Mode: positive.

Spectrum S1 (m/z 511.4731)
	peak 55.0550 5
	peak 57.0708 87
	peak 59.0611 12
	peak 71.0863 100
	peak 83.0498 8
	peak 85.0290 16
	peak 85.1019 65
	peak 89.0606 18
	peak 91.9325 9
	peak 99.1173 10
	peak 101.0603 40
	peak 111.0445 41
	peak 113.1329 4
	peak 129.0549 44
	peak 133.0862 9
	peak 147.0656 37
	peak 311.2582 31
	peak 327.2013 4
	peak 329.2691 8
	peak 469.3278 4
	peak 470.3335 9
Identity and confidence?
Composition C32H63O4+; not identified further. Class: Fatty Acyls. tR 478 s.
Assigned peaks: 55.0550 C4H7+; 57.0708 C4H9+; 71.0863 C5H11+; 83.0498 C5H7O+; 85.0290 C4H5O2+; 85.1019 C6H13+; 99.1173 C7H15+; 101.0603 C5H9O2+; 111.0445 C6H7O2+; 113.1329 C8H17+; 129.0549 C6H9O3+; 147.0656 C6H11O4+; 311.2582 C19H35O3+; 329.2691 C19H37O4+

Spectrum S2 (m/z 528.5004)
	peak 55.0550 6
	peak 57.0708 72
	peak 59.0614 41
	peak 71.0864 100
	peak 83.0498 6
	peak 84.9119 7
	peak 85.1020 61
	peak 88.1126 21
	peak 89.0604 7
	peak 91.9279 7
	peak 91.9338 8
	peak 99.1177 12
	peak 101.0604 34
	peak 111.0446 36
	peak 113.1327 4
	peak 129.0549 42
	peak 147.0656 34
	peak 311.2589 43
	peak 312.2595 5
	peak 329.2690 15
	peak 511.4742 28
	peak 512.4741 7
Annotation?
Composition C32H66NO4+; not identified further. Class: Fatty Acyls. tR 479 s.
Assigned peaks: 55.0550 C4H7+; 57.0708 C4H9+; 71.0864 C5H11+; 83.0498 C5H7O+; 85.1020 C6H13+; 99.1177 C7H15+; 101.0604 C5H9O2+; 111.0446 C6H7O2+; 113.1327 C8H17+; 129.0549 C6H9O3+; 147.0656 C6H11O4+; 329.2690 C19H37O4+; 511.4742 C32H63O4+ (NH3 lost)

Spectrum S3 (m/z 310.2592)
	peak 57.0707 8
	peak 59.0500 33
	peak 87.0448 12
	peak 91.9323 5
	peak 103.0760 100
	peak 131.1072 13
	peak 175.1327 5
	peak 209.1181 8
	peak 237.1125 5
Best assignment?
Ion C15H36NO5+, likely [M+NH4]+ of C15H32O5; structure open. Class: Organooxygen compounds. tR 481 s.
Possible structures for C15H32O5 [M+NH4]+ (probability): CCCCOCCOCCOCOCCOCCCC (in silico): 0.19; other: 0.81
Assigned peaks: 57.0707 C4H9+; 59.0500 C3H7O+; 87.0448 C4H7O2+; 103.0760 C5H11O2+; 131.1072 C7H15O2+

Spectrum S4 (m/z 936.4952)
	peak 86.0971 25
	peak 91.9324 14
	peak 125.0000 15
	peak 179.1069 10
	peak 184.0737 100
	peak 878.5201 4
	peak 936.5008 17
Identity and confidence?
Unknown. tR 482 s.

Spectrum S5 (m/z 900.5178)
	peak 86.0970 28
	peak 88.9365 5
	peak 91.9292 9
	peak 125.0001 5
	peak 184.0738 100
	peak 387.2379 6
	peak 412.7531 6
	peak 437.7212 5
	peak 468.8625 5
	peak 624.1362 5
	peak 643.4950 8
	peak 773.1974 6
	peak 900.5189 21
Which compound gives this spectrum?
Not annotated. tR 482 s.

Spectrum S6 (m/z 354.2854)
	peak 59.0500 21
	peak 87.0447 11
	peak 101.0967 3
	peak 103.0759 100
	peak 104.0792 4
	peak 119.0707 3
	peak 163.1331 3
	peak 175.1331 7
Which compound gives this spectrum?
Ion C17H40NO6+, likely [M+NH4]+ of C17H36O6; structure open. Class: Organooxygen compounds. tR 482 s.
Possible structures for C17H36O6 [M+NH4]+ (probability): CCCCOCCOCCOCOCCOCCOCCCC: 0.42; other: 0.58
Assigned peaks: 59.0500 C3H7O+; 87.0447 C4H7O2+; 103.0759 C5H11O2+; 175.1331 C9H19O3+

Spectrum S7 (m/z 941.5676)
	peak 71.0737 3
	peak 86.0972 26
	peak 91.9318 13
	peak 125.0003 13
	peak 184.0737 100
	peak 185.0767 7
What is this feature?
No confident match or formula. tR 485 s.

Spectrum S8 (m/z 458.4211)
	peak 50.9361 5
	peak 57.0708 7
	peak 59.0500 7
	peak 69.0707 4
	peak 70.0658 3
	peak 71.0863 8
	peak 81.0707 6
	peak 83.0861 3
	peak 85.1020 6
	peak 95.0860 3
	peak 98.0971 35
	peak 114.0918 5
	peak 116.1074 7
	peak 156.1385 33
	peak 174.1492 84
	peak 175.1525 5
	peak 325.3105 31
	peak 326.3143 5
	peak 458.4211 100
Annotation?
Composition C27H56NO4+; not identified further. Class: Fatty Acyls. tR 485 s.
Assigned peaks: 57.0708 C4H9+; 59.0500 C3H7O+; 69.0707 C5H9+; 71.0863 C5H11+; 81.0707 C6H9+; 85.1020 C6H13+; 95.0860 C7H11+; 98.0971 C6H12N+; 114.0918 C6H12NO+; 116.1074 C6H14NO+; 156.1385 C9H18NO+; 174.1492 C9H20NO2+; 325.3105 C21H41O2+; 458.4211 precursor

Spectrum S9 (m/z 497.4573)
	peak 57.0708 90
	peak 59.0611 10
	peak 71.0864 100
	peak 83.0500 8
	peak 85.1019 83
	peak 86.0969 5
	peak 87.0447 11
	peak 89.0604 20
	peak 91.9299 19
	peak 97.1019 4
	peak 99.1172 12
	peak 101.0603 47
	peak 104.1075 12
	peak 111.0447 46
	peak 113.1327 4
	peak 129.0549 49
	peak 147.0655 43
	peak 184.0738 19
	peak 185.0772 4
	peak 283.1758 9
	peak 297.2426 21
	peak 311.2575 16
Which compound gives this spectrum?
Composition C31H61O4+; not identified further. Class: Fatty Acyls. tR 485 s.
Assigned peaks: 57.0708 C4H9+; 71.0864 C5H11+; 83.0500 C5H7O+; 85.1019 C6H13+; 87.0447 C4H7O2+; 97.1019 C7H13+; 99.1172 C7H15+; 101.0603 C5H9O2+; 111.0447 C6H7O2+; 113.1327 C8H17+; 129.0549 C6H9O3+; 147.0655 C6H11O4+; 297.2426 C18H33O3+

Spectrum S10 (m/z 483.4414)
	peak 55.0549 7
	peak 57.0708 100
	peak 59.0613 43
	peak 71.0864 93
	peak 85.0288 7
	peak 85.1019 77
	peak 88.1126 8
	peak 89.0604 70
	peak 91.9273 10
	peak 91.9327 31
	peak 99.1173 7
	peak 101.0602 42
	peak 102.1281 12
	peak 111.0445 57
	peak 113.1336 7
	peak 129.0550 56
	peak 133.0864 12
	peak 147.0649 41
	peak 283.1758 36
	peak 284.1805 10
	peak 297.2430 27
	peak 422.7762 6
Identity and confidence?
Ion C30H59O4+, likely [M+H]+ of C30H58O4; structure open. Class: Fatty Acyls. tR 486 s.
Possible structures for C30H58O4 [M+H]+ (probability): bis(10-methylundecyl) hexanedioate, CC(C)CCCCCCCCCOC(=O)CCCCC(=O)OCCCCCCCCCC(C)C: 0.24; didodecyl hexanedioate, CCCCCCCCCCCCOC(=O)CCCCC(=O)OCCCCCCCCCCCC: 0.09; bis(2-ethyldecyl) hexanedioate, CCCCCCCCC(CC)COC(=O)CCCCC(=O)OCC(CC)CCCCCCCC: 0.05; bis(2-butyloctyl) hexanedioate, CCCCCCC(CCCC)COC(=O)CCCCC(=O)OCC(CCCC)CCCCCC: 0.04; other: 0.58
Assigned peaks: 55.0549 C4H7+; 57.0708 C4H9+; 71.0864 C5H11+; 85.0288 C4H5O2+; 85.1019 C6H13+; 99.1173 C7H15+; 101.0602 C5H9O2+; 111.0445 C6H7O2+; 113.1336 C8H17+; 129.0550 C6H9O3+; 147.0649 C6H11O4+; 297.2430 C18H33O3+

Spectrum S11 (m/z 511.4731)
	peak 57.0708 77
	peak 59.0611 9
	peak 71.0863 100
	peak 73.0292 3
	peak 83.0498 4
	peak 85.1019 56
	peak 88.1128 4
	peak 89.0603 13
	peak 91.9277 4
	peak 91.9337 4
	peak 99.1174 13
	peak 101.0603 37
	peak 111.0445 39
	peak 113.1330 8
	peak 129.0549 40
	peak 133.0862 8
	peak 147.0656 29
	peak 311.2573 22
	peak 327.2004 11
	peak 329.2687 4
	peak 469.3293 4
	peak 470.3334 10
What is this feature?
Composition C32H63O4+; not identified further. Class: Fatty Acyls. tR 487 s.
Assigned peaks: 57.0708 C4H9+; 71.0863 C5H11+; 83.0498 C5H7O+; 85.1019 C6H13+; 99.1174 C7H15+; 101.0603 C5H9O2+; 111.0445 C6H7O2+; 113.1330 C8H17+; 129.0549 C6H9O3+; 147.0656 C6H11O4+

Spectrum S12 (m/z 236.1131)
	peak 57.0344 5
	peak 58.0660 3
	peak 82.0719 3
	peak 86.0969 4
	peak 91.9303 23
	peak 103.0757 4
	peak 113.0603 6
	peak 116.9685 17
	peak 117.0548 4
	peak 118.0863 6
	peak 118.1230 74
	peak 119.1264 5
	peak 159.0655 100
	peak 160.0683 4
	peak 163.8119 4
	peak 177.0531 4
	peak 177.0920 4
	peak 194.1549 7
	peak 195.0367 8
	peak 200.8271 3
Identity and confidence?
Composition C9H18NO6+; not identified further. tR 488 s.
Assigned peaks: 57.0344 C3H5O+; 103.0757 C5H11O2+; 113.0603 C6H9O2+; 117.0548 C5H9O3+; 159.0655 C7H11O4+ (C2H7NO2 lost)

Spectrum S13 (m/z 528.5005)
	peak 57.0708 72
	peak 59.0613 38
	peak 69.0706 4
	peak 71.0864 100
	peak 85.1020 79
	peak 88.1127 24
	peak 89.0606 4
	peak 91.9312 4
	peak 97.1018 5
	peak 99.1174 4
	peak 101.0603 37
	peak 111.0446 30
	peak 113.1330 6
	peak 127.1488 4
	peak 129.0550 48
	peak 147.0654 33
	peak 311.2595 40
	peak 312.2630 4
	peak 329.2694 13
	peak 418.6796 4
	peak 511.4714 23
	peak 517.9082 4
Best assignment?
Composition C32H66NO4+; not identified further. Class: Fatty Acyls. tR 489 s.
Assigned peaks: 57.0708 C4H9+; 71.0864 C5H11+; 85.1020 C6H13+; 97.1018 C7H13+; 101.0603 C5H9O2+; 111.0446 C6H7O2+; 113.1330 C8H17+; 129.0550 C6H9O3+; 147.0654 C6H11O4+; 329.2694 C19H37O4+; 511.4714 C32H63O4+ (NH3 lost)

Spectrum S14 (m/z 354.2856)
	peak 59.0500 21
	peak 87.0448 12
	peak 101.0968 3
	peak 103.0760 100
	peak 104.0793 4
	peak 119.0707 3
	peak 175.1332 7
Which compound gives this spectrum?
Ion C17H40NO6+, likely [M+NH4]+ of C17H36O6; structure open. Class: Organooxygen compounds. tR 491 s.
Possible structures for C17H36O6 [M+NH4]+ (probability): CCCCOCCOCCOCOCCOCCOCCCC: 0.42; other: 0.58
Assigned peaks: 59.0500 C3H7O+; 87.0448 C4H7O2+; 103.0760 C5H11O2+; 175.1332 C9H19O3+

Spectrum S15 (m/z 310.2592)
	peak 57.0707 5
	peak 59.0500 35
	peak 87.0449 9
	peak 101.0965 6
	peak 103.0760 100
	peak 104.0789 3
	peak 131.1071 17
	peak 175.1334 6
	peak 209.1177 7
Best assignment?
Ion C15H36NO5+, likely [M+NH4]+ of C15H32O5; structure open. Class: Organooxygen compounds. tR 492 s.
Possible structures for C15H32O5 [M+NH4]+ (probability): CCCCOCCOCCOCOCCOCCCC (in silico): 0.19; other: 0.81
Assigned peaks: 57.0707 C4H9+; 59.0500 C3H7O+; 87.0449 C4H7O2+; 101.0965 C6H13O+; 103.0760 C5H11O2+; 131.1071 C7H15O2+

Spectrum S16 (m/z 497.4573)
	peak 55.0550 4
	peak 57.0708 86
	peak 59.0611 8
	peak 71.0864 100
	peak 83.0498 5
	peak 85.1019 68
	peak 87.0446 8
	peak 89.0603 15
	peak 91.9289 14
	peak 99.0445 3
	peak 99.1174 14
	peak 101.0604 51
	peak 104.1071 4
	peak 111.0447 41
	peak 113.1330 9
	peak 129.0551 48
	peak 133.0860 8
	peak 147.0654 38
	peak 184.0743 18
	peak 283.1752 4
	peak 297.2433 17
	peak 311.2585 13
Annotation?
Composition C31H61O4+; not identified further. Class: Fatty Acyls. tR 494 s.
Assigned peaks: 55.0550 C4H7+; 57.0708 C4H9+; 71.0864 C5H11+; 83.0498 C5H7O+; 85.1019 C6H13+; 87.0446 C4H7O2+; 99.1174 C7H15+; 101.0604 C5H9O2+; 111.0447 C6H7O2+; 113.1330 C8H17+; 129.0551 C6H9O3+; 147.0654 C6H11O4+; 297.2433 C18H33O3+; 311.2585 C19H35O3+

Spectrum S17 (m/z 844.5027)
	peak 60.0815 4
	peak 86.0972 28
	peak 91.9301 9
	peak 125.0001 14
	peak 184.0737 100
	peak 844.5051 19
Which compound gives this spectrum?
Not annotated. tR 495 s.

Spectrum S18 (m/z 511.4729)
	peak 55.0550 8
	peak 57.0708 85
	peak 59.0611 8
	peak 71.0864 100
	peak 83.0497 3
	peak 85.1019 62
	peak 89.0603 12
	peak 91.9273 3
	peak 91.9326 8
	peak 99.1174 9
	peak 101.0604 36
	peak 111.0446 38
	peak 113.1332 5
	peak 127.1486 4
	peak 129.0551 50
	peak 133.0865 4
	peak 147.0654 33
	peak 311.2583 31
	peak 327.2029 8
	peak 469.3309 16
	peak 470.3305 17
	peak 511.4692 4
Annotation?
Composition C32H63O4+; not identified further. Class: Fatty Acyls. tR 496 s.
Assigned peaks: 55.0550 C4H7+; 57.0708 C4H9+; 71.0864 C5H11+; 85.1019 C6H13+; 99.1174 C7H15+; 101.0604 C5H9O2+; 111.0446 C6H7O2+; 113.1332 C8H17+; 129.0551 C6H9O3+; 147.0654 C6H11O4+; 311.2583 C19H35O3+; 511.4692 precursor

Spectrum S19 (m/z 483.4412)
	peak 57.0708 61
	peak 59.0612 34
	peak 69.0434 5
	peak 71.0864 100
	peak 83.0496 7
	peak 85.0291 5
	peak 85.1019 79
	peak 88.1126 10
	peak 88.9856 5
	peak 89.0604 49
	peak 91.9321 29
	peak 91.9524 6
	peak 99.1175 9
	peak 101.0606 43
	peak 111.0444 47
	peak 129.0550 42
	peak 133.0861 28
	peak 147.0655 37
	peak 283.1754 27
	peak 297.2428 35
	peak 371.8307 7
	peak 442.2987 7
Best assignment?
Ion C30H59O4+, likely [M+H]+ of C30H58O4; structure open. Class: Fatty Acyls. tR 497 s.
Possible structures for C30H58O4 [M+H]+ (probability): bis(10-methylundecyl) hexanedioate, CC(C)CCCCCCCCCOC(=O)CCCCC(=O)OCCCCCCCCCC(C)C: 0.24; didodecyl hexanedioate, CCCCCCCCCCCCOC(=O)CCCCC(=O)OCCCCCCCCCCCC: 0.09; bis(2-ethyldecyl) hexanedioate, CCCCCCCCC(CC)COC(=O)CCCCC(=O)OCC(CC)CCCCCCCC: 0.05; bis(2-butyloctyl) hexanedioate, CCCCCCC(CCCC)COC(=O)CCCCC(=O)OCC(CCCC)CCCCCC: 0.04; other: 0.58
Assigned peaks: 57.0708 C4H9+; 71.0864 C5H11+; 83.0496 C5H7O+; 85.0291 C4H5O2+; 85.1019 C6H13+; 99.1175 C7H15+; 101.0606 C5H9O2+; 111.0444 C6H7O2+; 129.0550 C6H9O3+; 147.0655 C6H11O4+; 297.2428 C18H33O3+

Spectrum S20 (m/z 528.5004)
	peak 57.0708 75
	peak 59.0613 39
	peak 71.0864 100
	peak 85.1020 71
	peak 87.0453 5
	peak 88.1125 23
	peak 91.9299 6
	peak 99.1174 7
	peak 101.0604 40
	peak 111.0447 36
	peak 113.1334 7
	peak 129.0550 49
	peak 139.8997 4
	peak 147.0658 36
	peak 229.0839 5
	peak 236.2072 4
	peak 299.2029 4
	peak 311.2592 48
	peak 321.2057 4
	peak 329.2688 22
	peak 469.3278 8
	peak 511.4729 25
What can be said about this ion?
Composition C32H66NO4+; not identified further. Class: Fatty Acyls. tR 498 s.
Assigned peaks: 57.0708 C4H9+; 71.0864 C5H11+; 85.1020 C6H13+; 87.0453 C4H7O2+; 99.1174 C7H15+; 101.0604 C5H9O2+; 111.0447 C6H7O2+; 113.1334 C8H17+; 129.0550 C6H9O3+; 147.0658 C6H11O4+; 329.2688 C19H37O4+; 511.4729 C32H63O4+ (NH3 lost)

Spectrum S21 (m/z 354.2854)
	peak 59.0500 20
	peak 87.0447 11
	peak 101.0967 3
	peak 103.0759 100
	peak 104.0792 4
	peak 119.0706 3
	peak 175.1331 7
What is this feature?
Ion C17H40NO6+, likely [M+NH4]+ of C17H36O6; structure open. Class: Organooxygen compounds. tR 500 s.
Possible structures for C17H36O6 [M+NH4]+ (probability): CCCCOCCOCCOCOCCOCCOCCCC: 0.42; other: 0.58
Assigned peaks: 59.0500 C3H7O+; 87.0447 C4H7O2+; 103.0759 C5H11O2+; 175.1331 C9H19O3+

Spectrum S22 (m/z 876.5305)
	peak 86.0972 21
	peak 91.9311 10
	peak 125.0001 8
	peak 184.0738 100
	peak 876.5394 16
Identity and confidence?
Unassigned. tR 503 s.

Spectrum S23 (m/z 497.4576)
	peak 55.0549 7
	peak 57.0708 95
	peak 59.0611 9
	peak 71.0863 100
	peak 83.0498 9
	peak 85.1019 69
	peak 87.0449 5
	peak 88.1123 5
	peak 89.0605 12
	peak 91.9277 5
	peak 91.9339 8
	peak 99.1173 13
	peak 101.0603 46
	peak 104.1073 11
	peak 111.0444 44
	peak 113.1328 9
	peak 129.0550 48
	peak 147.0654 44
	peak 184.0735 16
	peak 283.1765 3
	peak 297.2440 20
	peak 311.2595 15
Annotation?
Composition C31H61O4+; not identified further. Class: Fatty Acyls. tR 503 s.
Assigned peaks: 55.0549 C4H7+; 57.0708 C4H9+; 71.0863 C5H11+; 83.0498 C5H7O+; 85.1019 C6H13+; 87.0449 C4H7O2+; 99.1173 C7H15+; 101.0603 C5H9O2+; 111.0444 C6H7O2+; 113.1328 C8H17+; 129.0550 C6H9O3+; 147.0654 C6H11O4+; 297.2440 C18H33O3+; 311.2595 C19H35O3+

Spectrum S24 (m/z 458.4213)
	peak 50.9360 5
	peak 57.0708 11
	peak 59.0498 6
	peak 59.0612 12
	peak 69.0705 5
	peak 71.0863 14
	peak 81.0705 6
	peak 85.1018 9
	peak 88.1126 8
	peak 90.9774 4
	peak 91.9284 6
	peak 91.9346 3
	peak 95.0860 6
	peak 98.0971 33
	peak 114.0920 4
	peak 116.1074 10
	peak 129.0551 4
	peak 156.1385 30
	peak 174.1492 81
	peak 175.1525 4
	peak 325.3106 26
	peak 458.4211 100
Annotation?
Composition C27H56NO4+; not identified further. Class: Fatty Acyls. tR 504 s.
Possible structures for C27H55NO4 [M+H]+ (probability): CCCCCCCCCCCCCCCCCC(=O)OC(C)CN(CC(C)O)CC(C)O (in silico): 0.12; other: 0.88
Assigned peaks: 57.0708 C4H9+; 59.0498 C3H7O+; 69.0705 C5H9+; 71.0863 C5H11+; 81.0705 C6H9+; 85.1018 C6H13+; 88.1126 C5H14N+; 95.0860 C7H11+; 98.0971 C6H12N+; 114.0920 C6H12NO+; 116.1074 C6H14NO+; 129.0551 C6H9O3+; 156.1385 C9H18NO+; 174.1492 C9H20NO2+; 325.3106 C21H41O2+; 458.4211 precursor

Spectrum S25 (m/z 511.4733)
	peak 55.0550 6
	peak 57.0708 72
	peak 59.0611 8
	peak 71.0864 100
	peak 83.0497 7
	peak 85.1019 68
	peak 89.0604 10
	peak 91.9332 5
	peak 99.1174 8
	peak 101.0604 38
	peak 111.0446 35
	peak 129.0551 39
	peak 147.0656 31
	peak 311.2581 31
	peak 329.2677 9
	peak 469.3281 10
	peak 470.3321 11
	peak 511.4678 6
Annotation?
Composition C32H63O4+; not identified further. Class: Fatty Acyls. tR 505 s.
Assigned peaks: 55.0550 C4H7+; 57.0708 C4H9+; 71.0864 C5H11+; 83.0497 C5H7O+; 85.1019 C6H13+; 99.1174 C7H15+; 101.0604 C5H9O2+; 111.0446 C6H7O2+; 129.0551 C6H9O3+; 147.0656 C6H11O4+; 311.2581 C19H35O3+

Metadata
Organism or sample type: Homo sapiens
MS platform: Q-Exactive
Preparation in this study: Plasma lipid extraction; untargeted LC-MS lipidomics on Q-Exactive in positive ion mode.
Clinical group: normal control
Method: positive mode LC-MS, Q-Exactive
Material: plasma
Title: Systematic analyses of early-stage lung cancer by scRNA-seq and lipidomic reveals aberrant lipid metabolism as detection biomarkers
